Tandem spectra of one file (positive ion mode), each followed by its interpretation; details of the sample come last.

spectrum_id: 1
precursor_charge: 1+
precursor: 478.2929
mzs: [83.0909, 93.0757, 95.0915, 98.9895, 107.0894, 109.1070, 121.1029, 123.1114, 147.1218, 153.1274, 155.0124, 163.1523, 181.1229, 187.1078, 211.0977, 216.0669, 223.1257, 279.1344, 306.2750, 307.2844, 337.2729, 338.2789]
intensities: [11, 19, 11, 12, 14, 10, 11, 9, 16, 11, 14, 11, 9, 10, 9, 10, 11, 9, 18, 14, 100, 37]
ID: Fragments are those of a lysophosphatidylethanolamine. Mass fits LPE 18:2, C23H44NO7P, as [M+H]+. The chain is known only by its carbons and double bonds. Retention 394 s.
Fragment ions: 337.2729 = C21H37O3+; 279.1344 = C12H24O5P+; 211.0977 = C11H15O4+; 181.1229 = C11H17O2+; 153.1274 = C10H17O+

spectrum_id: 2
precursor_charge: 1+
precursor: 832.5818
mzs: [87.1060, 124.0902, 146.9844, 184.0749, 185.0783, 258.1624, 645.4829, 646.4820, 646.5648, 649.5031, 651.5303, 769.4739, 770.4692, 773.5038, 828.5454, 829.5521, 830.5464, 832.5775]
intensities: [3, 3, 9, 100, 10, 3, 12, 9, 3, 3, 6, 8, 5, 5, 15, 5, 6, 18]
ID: Ion C48H83NO8P+, likely [M+H]+ of C48H82NO8P; structure open. Likely class: Glycerophospholipids. Retention 616 s.
Fragment ions: 832.5775 = precursor; 646.4820 = C35H69NO7P+; 645.4829 = C36H70O7P+; 184.0749 = C12H10NO+; 146.9844 = C4H4O4P+

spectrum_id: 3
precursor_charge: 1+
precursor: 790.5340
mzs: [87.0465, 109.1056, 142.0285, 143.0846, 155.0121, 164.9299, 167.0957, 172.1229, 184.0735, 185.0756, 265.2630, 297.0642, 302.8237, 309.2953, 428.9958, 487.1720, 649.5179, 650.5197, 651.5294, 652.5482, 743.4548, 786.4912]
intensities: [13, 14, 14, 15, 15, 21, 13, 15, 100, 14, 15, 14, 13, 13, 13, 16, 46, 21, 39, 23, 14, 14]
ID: Level 4: C45H77NO8P+. Retention 464 s.
Fragment ions: 649.5179 = C43H69O4+; 297.0642 = C16H11NO5+•; 184.0735 = C5H15NO4P+; 143.0846 = C11H11+

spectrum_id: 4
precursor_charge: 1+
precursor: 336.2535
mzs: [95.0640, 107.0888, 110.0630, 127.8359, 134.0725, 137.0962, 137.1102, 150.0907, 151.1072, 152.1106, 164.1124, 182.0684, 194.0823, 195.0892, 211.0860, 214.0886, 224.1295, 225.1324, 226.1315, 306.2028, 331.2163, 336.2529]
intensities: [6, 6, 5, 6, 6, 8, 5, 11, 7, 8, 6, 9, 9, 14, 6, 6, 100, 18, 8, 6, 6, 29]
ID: Ion formula C20H34NO3+; adduct and structure open. Retention 508 s.
Fragment ions: 336.2529 = precursor; 224.1295 = C12H18NO3+; 195.0892 = C10H13NO3+•; 194.0823 = C10H12NO3+; 150.0907 = C9H12NO+; 137.0962 = C9H13O+

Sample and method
Species: Mus musculus
Acquired on: maXis
Preparation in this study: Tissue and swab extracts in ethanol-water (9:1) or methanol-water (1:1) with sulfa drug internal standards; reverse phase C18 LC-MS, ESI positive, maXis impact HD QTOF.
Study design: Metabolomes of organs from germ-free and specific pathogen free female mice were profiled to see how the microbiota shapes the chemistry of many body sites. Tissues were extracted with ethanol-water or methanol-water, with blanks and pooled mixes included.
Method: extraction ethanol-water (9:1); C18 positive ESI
Sex: female
Health: healthy
Extract: ethanol-water (9:1)
Genotype: germ free
Study: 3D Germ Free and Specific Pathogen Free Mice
